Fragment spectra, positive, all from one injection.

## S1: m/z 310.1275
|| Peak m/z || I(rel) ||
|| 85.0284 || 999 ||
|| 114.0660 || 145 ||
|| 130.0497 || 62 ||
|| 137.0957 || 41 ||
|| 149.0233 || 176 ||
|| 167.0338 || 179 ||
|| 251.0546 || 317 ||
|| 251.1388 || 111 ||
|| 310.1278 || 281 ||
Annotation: Composition C15H20NO6+; not identified further. RT = 138 s.
Peak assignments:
- 85.0284 C4H5O2+
- 130.0497 C5H8NO3+
- 137.0957 C9H13O+
- 149.0233 C8H5O3+
- 167.0338 C8H7O4+
- 251.0546 C12H11O6+
- 310.1278 C15H20NO6+ (precursor)

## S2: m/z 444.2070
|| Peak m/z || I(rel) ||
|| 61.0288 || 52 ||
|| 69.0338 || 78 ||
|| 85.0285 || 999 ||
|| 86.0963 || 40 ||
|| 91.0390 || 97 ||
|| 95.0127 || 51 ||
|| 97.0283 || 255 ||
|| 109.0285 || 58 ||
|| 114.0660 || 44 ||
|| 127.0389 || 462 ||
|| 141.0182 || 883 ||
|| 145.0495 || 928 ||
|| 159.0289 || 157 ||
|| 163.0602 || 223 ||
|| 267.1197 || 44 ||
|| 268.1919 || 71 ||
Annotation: Ion C17H34NO12+, likely [M+NH4]+ of C17H30O12; structure open. Likely class: Fatty Acyls. RT = 138 s.
Peak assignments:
- 61.0288 C2H5O2+
- 69.0338 C4H5O+
- 85.0285 C4H5O2+
- 91.0390 C3H7O3+
- 95.0127 C5H3O2+
- 97.0283 C5H5O2+
- 109.0285 C6H5O2+
- 127.0389 C6H7O3+
- 141.0182 C6H5O4+
- 145.0495 C6H9O4+
- 159.0289 C6H7O5+
- 163.0602 C6H11O5+
- 268.1919 C15H26NO3+

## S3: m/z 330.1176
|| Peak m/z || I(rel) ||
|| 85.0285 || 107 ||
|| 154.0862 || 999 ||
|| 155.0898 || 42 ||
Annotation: Ion C14H20NO8+, likely [M+H]+ of C14H19NO8; structure open. RT = 138 s.
Peak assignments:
- 85.0285 C4H5O2+
- 154.0862 C8H12NO2+

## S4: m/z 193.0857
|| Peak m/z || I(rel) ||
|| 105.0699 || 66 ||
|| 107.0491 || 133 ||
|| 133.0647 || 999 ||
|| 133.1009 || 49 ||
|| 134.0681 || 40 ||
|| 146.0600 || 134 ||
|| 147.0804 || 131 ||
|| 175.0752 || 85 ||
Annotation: Composition C11H13O3+; not identified further. RT = 141 s.
Peak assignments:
- 105.0699 C8H9+
- 107.0491 C7H7O+
- 133.0647 C9H9O+
- 147.0804 C10H11O+
- 175.0752 C11H11O2+

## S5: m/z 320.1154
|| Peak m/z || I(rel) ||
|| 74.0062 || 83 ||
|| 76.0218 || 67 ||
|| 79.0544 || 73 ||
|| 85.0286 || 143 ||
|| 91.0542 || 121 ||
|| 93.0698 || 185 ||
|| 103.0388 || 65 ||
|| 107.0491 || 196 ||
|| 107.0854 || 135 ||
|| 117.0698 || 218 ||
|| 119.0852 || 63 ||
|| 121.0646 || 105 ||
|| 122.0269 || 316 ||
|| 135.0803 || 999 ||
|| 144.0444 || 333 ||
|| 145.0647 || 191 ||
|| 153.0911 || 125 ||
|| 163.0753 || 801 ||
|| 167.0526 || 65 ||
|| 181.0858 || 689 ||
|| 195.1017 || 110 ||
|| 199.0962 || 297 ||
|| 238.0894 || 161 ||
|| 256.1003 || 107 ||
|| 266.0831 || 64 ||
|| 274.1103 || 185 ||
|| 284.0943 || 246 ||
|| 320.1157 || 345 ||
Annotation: Ion C13H22NO6S+, likely [M+H]+ of C13H21NO6S; structure open. Likely class: Carboxylic acids and derivatives. RT = 142 s.
Peak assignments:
- 74.0062 C2H4NS+
- 76.0218 C2H6NS+
- 79.0544 C6H7+
- 85.0286 C4H5O2+
- 91.0542 C7H7+
- 93.0698 C7H9+
- 103.0388 C4H7O3+
- 107.0491 C7H7O+
- 107.0854 C8H11+
- 117.0698 C9H9+
- 119.0852 C9H11+
- 121.0646 C8H9O+
- 122.0269 C3H8NO2S+
- 135.0803 C9H11O+
- 144.0444 C9H6NO+
- 145.0647 C10H9O+
- 153.0911 C9H13O2+
- 163.0753 C10H11O2+
- 167.0526 C9H11OS+
- 181.0858 C10H13O3+
- 195.1017 C11H15O3+
- 199.0962 C10H15O4+
- 238.0894 C12H16NO2S+
- 256.1003 C12H18NO3S+
- 274.1103 C12H20NO4S+
- 284.0943 C13H18NO4S+
- 320.1157 C13H22NO6S+ (precursor)

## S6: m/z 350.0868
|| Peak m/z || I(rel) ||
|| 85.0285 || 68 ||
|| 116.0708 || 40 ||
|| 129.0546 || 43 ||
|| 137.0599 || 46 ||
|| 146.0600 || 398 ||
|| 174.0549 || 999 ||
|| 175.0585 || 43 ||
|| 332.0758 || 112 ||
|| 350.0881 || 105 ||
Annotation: Ion C16H16NO8+, likely [M+H]+ of C16H15NO8; structure open. RT = 143 s.
Peak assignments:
- 85.0285 C4H5O2+
- 116.0708 C5H10NO2+
- 129.0546 C6H9O3+
- 137.0599 C8H9O2+
- 146.0600 C9H8NO+
- 174.0549 C10H8NO2+
- 332.0758 C16H14NO7+
- 350.0881 C16H16NO8+ (precursor)

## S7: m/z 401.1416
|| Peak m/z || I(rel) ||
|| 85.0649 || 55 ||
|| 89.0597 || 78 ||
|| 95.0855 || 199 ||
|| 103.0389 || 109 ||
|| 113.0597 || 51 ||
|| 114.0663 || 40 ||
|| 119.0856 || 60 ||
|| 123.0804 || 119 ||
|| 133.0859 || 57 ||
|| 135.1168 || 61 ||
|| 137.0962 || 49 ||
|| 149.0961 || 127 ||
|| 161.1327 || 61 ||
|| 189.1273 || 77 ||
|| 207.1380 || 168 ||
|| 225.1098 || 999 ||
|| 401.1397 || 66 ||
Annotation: Ion C16H26NaO10+, likely [M+Na]+ of C16H26O10; structure open. Another ion of the same compound would help confirm this. RT = 146 s.
Peak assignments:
- 85.0649 C5H9O+
- 89.0597 C4H9O2+
- 95.0855 C7H11+
- 103.0389 C4H7O3+
- 113.0597 C6H9O2+
- 119.0856 C9H11+
- 123.0804 C8H11O+
- 133.0859 C6H13O3+
- 135.1168 C10H15+
- 137.0962 C9H13O+
- 149.0961 C10H13O+
- 161.1327 C12H17+
- 189.1273 C13H17O+
- 207.1380 C13H19O2+
- 225.1098 C10H18NaO4+
- 401.1397 C16H26NaO10+ (precursor)

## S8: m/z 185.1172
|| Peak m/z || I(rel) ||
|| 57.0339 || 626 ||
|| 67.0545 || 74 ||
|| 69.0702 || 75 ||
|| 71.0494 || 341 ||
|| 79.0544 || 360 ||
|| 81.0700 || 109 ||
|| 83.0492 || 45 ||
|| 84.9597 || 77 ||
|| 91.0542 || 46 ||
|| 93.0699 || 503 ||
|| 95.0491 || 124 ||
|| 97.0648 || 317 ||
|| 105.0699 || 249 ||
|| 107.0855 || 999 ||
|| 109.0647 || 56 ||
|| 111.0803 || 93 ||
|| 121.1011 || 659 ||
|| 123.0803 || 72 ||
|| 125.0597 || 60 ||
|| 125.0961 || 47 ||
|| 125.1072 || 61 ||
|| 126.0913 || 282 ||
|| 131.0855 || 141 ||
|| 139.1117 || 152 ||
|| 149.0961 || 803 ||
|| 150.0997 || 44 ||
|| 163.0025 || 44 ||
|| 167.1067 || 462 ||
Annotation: Composition C10H17O3+; not identified further. RT = 148 s.
Peak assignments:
- 57.0339 C3H5O+
- 67.0545 C5H7+
- 69.0702 C5H9+
- 71.0494 C4H7O+
- 79.0544 C6H7+
- 81.0700 C6H9+
- 83.0492 C5H7O+
- 91.0542 C7H7+
- 93.0699 C7H9+
- 95.0491 C6H7O+
- 97.0648 C6H9O+
- 105.0699 C8H9+
- 107.0855 C8H11+
- 109.0647 C7H9O+
- 111.0803 C7H11O+
- 121.1011 C9H13+
- 123.0803 C8H11O+
- 125.0597 C7H9O2+
- 125.0961 C8H13O+
- 131.0855 C10H11+
- 139.1117 C9H15O+
- 149.0961 C10H13O+
- 167.1067 C10H15O2+

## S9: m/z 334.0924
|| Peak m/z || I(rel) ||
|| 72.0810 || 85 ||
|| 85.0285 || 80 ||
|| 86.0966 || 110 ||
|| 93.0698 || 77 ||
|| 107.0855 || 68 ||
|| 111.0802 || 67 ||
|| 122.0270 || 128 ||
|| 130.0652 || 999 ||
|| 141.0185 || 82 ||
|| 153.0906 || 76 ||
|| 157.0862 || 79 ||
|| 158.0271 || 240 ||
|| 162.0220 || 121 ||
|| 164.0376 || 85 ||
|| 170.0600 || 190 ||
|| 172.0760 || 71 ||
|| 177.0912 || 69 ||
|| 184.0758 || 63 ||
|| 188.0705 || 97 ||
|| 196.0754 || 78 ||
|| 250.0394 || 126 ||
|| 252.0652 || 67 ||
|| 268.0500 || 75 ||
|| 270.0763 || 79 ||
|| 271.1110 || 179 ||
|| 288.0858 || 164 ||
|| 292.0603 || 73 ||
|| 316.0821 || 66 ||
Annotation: Composition C16H16NO7+; not identified further. RT = 152 s.
Peak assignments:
- 72.0810 C4H10N+
- 85.0285 C4H5O2+
- 93.0698 C7H9+
- 107.0855 C8H11+
- 111.0802 C7H11O+
- 130.0652 C9H8N+
- 141.0185 C6H5O4+
- 170.0600 C11H8NO+
- 172.0760 C11H10NO+
- 177.0912 C11H13O2+
- 184.0758 C12H10NO+
- 188.0705 C11H10NO2+
- 196.0754 C13H10NO+
- 252.0652 C15H10NO3+
- 270.0763 C15H12NO4+
- 288.0858 C15H14NO5+
- 316.0821 C16H14NO6+

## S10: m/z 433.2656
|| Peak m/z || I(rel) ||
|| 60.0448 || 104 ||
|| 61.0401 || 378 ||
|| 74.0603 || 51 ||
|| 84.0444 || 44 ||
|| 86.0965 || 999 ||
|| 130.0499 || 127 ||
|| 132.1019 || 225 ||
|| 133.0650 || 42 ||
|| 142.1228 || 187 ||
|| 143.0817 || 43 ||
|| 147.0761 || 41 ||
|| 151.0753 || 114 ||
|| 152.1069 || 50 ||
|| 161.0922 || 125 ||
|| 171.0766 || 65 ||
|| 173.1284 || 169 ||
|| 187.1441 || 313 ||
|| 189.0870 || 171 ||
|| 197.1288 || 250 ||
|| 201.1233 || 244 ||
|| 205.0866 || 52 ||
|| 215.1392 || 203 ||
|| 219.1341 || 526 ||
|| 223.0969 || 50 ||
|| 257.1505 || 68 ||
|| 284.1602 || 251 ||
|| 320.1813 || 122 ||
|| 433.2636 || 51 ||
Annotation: Ion C19H37N4O7+, likely [M+H]+ of C19H36N4O7; structure open. Likely class: Polypeptides. RT = 153 s.
Peak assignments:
- 60.0448 C2H6NO+
- 74.0603 C3H8NO+
- 84.0444 C4H6NO+
- 86.0965 C5H12N+
- 130.0499 C5H8NO3+
- 132.1019 C6H14NO2+
- 133.0650 C9H9O+
- 142.1228 C8H16NO+
- 143.0817 C6H11N2O2+
- 147.0761 C5H11N2O3+
- 151.0753 C9H11O2+
- 152.1069 C9H14NO+
- 161.0922 C6H13N2O3+
- 171.0766 C7H11N2O3+
- 173.1284 C8H17N2O2+
- 187.1441 C9H19N2O2+
- 189.0870 C7H13N2O4+
- 197.1288 C10H17N2O2+
- 201.1233 C9H17N2O3+
- 205.0866 C12H13O3+
- 215.1392 C10H19N2O3+
- 219.1341 C9H19N2O4+
- 257.1505 C12H21N2O4+
- 284.1602 C13H22N3O4+
- 320.1813 C13H26N3O6+
- 433.2636 C19H37N4O7+ (precursor)

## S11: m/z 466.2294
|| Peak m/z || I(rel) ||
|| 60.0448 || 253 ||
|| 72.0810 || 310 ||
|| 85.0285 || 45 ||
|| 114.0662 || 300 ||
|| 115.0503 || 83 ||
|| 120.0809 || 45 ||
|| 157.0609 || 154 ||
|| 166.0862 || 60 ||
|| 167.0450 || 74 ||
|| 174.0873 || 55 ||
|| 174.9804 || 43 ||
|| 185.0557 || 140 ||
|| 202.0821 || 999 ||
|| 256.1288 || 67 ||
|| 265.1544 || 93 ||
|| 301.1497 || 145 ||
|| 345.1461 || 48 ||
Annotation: Ion C21H32N5O7+, likely [M+H]+ of C21H31N5O7; structure open. Likely class: Polypeptides. RT = 153 s.
Peak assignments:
- 60.0448 C2H6NO+
- 72.0810 C4H10N+
- 85.0285 C4H5O2+
- 114.0662 C4H8N3O+
- 115.0503 C4H7N2O2+
- 120.0809 C8H10N+
- 157.0609 C6H9N2O3+
- 166.0862 C9H12NO2+
- 167.0450 C7H7N2O3+
- 174.0873 C6H12N3O3+
- 185.0557 C7H9N2O4+
- 202.0821 C7H12N3O4+
- 256.1288 C11H18N3O4+
- 265.1544 C14H21N2O3+
- 301.1497 C12H21N4O5+
- 345.1461 C18H21N2O5+
Structure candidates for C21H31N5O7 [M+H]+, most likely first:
- CC(C)C(NC(=O)C(CC(N)=O)NC(=O)C(N)CO)C(=O)NC(Cc1ccccc1)C(=O)O (in silico), p=22%
- something else, p=78%

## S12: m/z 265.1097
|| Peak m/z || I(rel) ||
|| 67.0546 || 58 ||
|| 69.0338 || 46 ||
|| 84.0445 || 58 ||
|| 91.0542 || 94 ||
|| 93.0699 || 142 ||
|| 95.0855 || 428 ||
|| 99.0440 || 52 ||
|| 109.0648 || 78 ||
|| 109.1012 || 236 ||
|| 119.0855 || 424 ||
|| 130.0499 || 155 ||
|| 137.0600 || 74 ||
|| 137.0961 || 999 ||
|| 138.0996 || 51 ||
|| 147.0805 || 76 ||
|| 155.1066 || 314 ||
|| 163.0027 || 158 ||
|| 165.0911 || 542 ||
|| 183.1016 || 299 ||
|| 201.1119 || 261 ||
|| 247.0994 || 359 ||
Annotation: Formula only (level 4): C11H20O5S, [M+H]+. RT = 154 s.
Peak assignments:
- 67.0546 C5H7+
- 69.0338 C4H5O+
- 91.0542 C7H7+
- 93.0699 C7H9+
- 95.0855 C7H11+
- 99.0440 C5H7O2+
- 109.0648 C7H9O+
- 109.1012 C8H13+
- 119.0855 C9H11+
- 137.0600 C8H9O2+
- 137.0961 C9H13O+
- 147.0805 C10H11O+
- 155.1066 C9H15O2+
- 165.0911 C10H13O2+
- 183.1016 C10H15O3+
- 201.1119 C10H17O4+
- 247.0994 C11H19O4S+

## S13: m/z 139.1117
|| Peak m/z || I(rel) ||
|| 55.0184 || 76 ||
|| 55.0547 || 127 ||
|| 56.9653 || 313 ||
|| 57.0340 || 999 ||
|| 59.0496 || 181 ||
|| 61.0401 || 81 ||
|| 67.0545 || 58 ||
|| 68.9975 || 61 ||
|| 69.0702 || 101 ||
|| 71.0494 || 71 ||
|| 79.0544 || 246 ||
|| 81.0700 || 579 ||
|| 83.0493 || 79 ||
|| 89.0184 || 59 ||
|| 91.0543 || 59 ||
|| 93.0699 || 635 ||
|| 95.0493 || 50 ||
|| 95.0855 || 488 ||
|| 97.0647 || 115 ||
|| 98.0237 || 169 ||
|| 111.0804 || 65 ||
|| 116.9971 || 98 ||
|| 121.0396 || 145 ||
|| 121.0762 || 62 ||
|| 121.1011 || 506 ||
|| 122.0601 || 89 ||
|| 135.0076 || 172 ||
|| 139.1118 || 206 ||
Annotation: Composition C9H15O+; not identified further. RT = 155 s.
Peak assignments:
- 55.0184 C3H3O+
- 55.0547 C4H7+
- 57.0340 C3H5O+
- 59.0496 C3H7O+
- 67.0545 C5H7+
- 69.0702 C5H9+
- 71.0494 C4H7O+
- 79.0544 C6H7+
- 81.0700 C6H9+
- 83.0493 C5H7O+
- 91.0543 C7H7+
- 93.0699 C7H9+
- 95.0493 C6H7O+
- 95.0855 C7H11+
- 97.0647 C6H9O+
- 111.0804 C7H11O+
- 121.1011 C9H13+
- 139.1118 C9H15O+ (precursor)

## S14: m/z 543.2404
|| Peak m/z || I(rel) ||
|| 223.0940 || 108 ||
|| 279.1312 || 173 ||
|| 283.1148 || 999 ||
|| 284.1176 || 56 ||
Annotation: Composition C24H40NaO12+; not identified further. RT = 155 s.
Peak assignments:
- 223.0940 C10H16NaO4+
- 283.1148 C12H20NaO6+

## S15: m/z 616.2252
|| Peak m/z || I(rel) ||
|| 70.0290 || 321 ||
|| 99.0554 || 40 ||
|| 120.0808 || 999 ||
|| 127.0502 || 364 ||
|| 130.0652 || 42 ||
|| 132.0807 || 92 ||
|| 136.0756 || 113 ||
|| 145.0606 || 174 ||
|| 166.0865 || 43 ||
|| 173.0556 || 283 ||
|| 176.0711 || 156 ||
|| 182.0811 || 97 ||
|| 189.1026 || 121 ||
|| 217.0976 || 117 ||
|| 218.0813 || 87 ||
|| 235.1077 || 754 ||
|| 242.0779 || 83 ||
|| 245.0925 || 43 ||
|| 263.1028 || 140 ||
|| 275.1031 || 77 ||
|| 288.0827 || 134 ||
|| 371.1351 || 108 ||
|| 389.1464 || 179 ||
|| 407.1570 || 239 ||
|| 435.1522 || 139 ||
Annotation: Ion C28H34N5O11+, likely [M+H]+ of C28H33N5O11; structure open. Likely class: Polypeptides. RT = 159 s.
Peak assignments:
- 70.0290 C3H4NO+
- 99.0554 C4H7N2O+
- 120.0808 C8H10N+
- 127.0502 C5H7N2O2+
- 130.0652 C9H8N+
- 132.0807 C9H10N+
- 136.0756 C8H10NO+
- 145.0606 C5H9N2O3+
- 166.0865 C9H12NO2+
- 173.0556 C6H9N2O4+
- 176.0711 C10H10NO2+
- 182.0811 C9H12NO3+
- 189.1026 C11H13N2O+
- 217.0976 C12H13N2O2+
- 218.0813 C12H12NO3+
- 235.1077 C12H15N2O3+
- 242.0779 C9H12N3O5+
- 245.0925 C13H13N2O3+
- 263.1028 C13H15N2O4+
- 275.1031 C14H15N2O4+
- 288.0827 C10H14N3O7+
- 389.1464 C18H21N4O6+
- 407.1570 C18H23N4O7+
Structure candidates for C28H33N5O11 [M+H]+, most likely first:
- NC(CC(=O)O)C(=O)NCC(=O)NC(CC(=O)O)C(=O)NC(Cc1ccccc1)C(=O)NC(Cc1ccc(O)cc1)C(=O)O (in silico), p=21%
- something else, p=79%

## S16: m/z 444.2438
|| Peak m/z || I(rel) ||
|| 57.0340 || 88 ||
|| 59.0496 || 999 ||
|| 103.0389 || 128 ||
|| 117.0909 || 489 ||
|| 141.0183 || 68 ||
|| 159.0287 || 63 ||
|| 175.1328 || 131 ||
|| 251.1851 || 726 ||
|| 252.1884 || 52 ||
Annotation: Ion C18H38NO11+, likely [M+NH4]+ of C18H34O11; structure open. Likely class: Organooxygen compounds. RT = 160 s.
Peak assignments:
- 57.0340 C3H5O+
- 59.0496 C3H7O+
- 103.0389 C4H7O3+
- 117.0909 C6H13O2+
- 141.0183 C6H5O4+
- 159.0287 C6H7O5+
- 175.1328 C9H19O3+
- 251.1851 C12H27O5+

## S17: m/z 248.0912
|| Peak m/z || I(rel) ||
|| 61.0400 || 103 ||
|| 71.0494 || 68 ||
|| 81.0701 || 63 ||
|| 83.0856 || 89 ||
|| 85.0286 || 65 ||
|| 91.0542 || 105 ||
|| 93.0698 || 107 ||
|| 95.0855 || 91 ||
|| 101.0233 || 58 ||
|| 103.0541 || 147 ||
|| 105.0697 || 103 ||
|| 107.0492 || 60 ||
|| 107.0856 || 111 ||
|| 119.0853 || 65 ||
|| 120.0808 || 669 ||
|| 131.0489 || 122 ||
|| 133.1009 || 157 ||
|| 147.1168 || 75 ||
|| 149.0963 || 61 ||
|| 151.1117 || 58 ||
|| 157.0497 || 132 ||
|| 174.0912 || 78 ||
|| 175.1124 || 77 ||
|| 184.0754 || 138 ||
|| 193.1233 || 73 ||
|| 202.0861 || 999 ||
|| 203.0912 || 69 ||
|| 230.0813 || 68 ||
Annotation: Composition C13H14NO4+; not identified further. RT = 161 s.
Peak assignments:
- 71.0494 C4H7O+
- 81.0701 C6H9+
- 85.0286 C4H5O2+
- 91.0542 C7H7+
- 93.0698 C7H9+
- 95.0855 C7H11+
- 101.0233 C4H5O3+
- 103.0541 C8H7+
- 105.0697 C8H9+
- 107.0492 C7H7O+
- 107.0856 C8H11+
- 119.0853 C9H11+
- 120.0808 C8H10N+
- 131.0489 C9H7O+
- 133.1009 C10H13+
- 149.0963 C10H13O+
- 157.0497 C7H9O4+
- 174.0912 C11H12NO+
- 184.0754 C12H10NO+
- 202.0861 C12H12NO2+
- 230.0813 C13H12NO3+
Structure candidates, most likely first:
- N-succinyl-phenylalanine, O=C(O)CCC(=O)NC(Cc1ccccc1)C(=O)O as [M+H-H2O]+, p=9%
- O=CC=CC(=O)NC(Cc1ccccc1)C(=O)O as [M+H]+ (in silico), p=7%
- 2-(2,5-dihydroxypyrrol-1-yl)-3-phenylpropanoic acid, O=C(O)C(Cc1ccccc1)n1c(O)ccc1O as [M+H]+, p=3%
- something else, p=81%

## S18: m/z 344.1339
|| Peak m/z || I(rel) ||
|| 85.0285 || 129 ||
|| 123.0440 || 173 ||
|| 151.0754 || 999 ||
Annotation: Ion C15H22NO8+, likely [M+NH4]+ of C15H18O8; structure open. Likely class: Organooxygen compounds. RT = 161 s.
Peak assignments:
- 85.0285 C4H5O2+
- 123.0440 C7H7O2+
- 151.0754 C9H11O2+
Structure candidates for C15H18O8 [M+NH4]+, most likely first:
- 4-vinylguaiacol glucuronide, C=Cc1ccc(OC2OC(C(=O)O)C(O)C(O)C2O)c(OC)c1, p=32%
- something else, p=68%

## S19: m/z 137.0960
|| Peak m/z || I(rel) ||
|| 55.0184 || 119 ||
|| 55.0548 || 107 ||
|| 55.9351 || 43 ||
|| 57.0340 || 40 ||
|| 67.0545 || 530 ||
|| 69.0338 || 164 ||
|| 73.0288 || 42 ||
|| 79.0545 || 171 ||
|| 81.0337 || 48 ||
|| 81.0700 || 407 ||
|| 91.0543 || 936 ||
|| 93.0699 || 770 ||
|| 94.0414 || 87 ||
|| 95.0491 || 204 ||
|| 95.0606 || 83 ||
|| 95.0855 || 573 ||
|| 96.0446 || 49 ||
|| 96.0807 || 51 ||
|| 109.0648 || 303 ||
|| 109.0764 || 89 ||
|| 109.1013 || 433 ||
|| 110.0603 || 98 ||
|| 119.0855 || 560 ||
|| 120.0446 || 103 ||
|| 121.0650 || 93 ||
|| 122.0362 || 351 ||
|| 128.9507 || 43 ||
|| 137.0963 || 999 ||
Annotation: Composition C9H13O+; not identified further. RT = 162 s.
Peak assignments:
- 55.0184 C3H3O+
- 55.0548 C4H7+
- 57.0340 C3H5O+
- 67.0545 C5H7+
- 69.0338 C4H5O+
- 79.0545 C6H7+
- 81.0337 C5H5O+
- 81.0700 C6H9+
- 91.0543 C7H7+
- 93.0699 C7H9+
- 95.0491 C6H7O+
- 95.0855 C7H11+
- 109.0648 C7H9O+
- 109.1013 C8H13+
- 119.0855 C9H11+
- 121.0650 C8H9O+
- 137.0963 C9H13O+ (precursor)

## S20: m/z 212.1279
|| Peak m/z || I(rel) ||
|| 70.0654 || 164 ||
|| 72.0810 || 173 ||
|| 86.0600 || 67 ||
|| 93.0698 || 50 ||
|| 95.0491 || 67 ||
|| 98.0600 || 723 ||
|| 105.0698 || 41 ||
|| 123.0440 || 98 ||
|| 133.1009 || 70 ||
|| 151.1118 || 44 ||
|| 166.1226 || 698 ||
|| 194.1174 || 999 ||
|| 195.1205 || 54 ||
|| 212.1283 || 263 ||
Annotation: Ion C11H18NO3+, likely [M+H]+ of C11H17NO3; structure open. RT = 164 s.
Peak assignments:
- 70.0654 C4H8N+
- 72.0810 C4H10N+
- 86.0600 C4H8NO+
- 93.0698 C7H9+
- 95.0491 C6H7O+
- 98.0600 C5H8NO+
- 105.0698 C8H9+
- 123.0440 C7H7O2+
- 133.1009 C10H13+
- 151.1118 C10H15O+
- 166.1226 C10H16NO+
- 194.1174 C11H16NO2+
- 212.1283 C11H18NO3+ (precursor)

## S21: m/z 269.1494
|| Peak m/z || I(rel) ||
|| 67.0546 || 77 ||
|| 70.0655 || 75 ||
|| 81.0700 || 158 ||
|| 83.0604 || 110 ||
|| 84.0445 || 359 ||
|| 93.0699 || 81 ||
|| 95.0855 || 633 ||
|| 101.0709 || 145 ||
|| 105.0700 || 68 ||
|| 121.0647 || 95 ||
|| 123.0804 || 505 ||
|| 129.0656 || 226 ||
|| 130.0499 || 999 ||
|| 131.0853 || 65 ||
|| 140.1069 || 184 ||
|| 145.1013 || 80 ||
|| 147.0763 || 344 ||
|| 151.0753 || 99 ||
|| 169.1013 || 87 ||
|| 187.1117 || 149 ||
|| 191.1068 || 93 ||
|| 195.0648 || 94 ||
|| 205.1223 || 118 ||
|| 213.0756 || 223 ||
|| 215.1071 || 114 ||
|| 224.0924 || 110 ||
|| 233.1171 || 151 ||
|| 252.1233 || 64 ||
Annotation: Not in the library, but it fragments like FA 10:2 amide of glutamine offset by -28.0313 = -C2H4. That gives C13H20N2O4 ([M+H]+). Most simply C2H4 fewer (chain two carbons shorter), position undetermined. The link is tentative. RT = 165 s.
Peak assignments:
- 67.0546 C5H7+
- 81.0700 C6H9+
- 83.0604 C4H7N2+
- 84.0445 C4H6NO+
- 93.0699 C7H9+
- 95.0855 C7H11+
- 101.0709 C4H9N2O+
- 105.0700 C8H9+
- 121.0647 C8H9O+
- 123.0804 C8H11O+
- 129.0656 C5H9N2O2+
- 130.0499 C5H8NO3+
- 131.0853 C10H11+
- 140.1069 C8H14NO+
- 145.1013 C11H13+
- 147.0763 C5H11N2O3+
- 191.1068 C12H15O2+
- 252.1233 C13H18NO4+

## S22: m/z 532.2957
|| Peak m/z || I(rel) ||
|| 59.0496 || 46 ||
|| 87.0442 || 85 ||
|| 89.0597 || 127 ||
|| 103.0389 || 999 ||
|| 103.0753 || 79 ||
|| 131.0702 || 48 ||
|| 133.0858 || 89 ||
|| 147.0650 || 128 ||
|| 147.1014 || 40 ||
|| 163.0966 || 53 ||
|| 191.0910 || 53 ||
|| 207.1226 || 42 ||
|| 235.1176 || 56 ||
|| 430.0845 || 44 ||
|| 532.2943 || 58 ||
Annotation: Ion C22H46NO13+, likely [M+NH4]+ of C22H42O13; structure open. Likely class: Carboxylic acids and derivatives. RT = 168 s.
Peak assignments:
- 59.0496 C3H7O+
- 87.0442 C4H7O2+
- 89.0597 C4H9O2+
- 103.0389 C4H7O3+
- 103.0753 C5H11O2+
- 131.0702 C6H11O3+
- 133.0858 C6H13O3+
- 147.0650 C6H11O4+
- 147.1014 C7H15O3+
- 163.0966 C7H15O4+
- 191.0910 C8H15O5+
- 207.1226 C9H19O5+
- 235.1176 C10H19O6+
- 532.2943 C22H46NO13+ (precursor)
Structure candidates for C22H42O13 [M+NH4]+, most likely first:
- COC(=O)CCOCCOCCOCCOCCOCCOCCOCCOCCOCC(=O)O, p=21%
- O=CCOCCOCCOCCOCCOCCOCCOCCOCCOCCOCC(=O)O, p=18%
- COC(=O)COCCOCCOCCOCCOCCOCCOCCOCCOCC(=O)OC, p=6%
- CC(=O)OCCOCCOCCOCCOCCOCCOCCOCCOCCOCC(=O)O, p=6%
- something else, p=49%

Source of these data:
Organism: Homo sapiens
MS platform: Q Exactive
Study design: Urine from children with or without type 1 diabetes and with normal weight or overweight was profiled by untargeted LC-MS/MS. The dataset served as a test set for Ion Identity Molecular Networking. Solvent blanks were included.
Method: C18 RP-UHPLC, positive mode, Q Exactive
Material: urine
Dataset: IIN - Seed Urine Data
Accession: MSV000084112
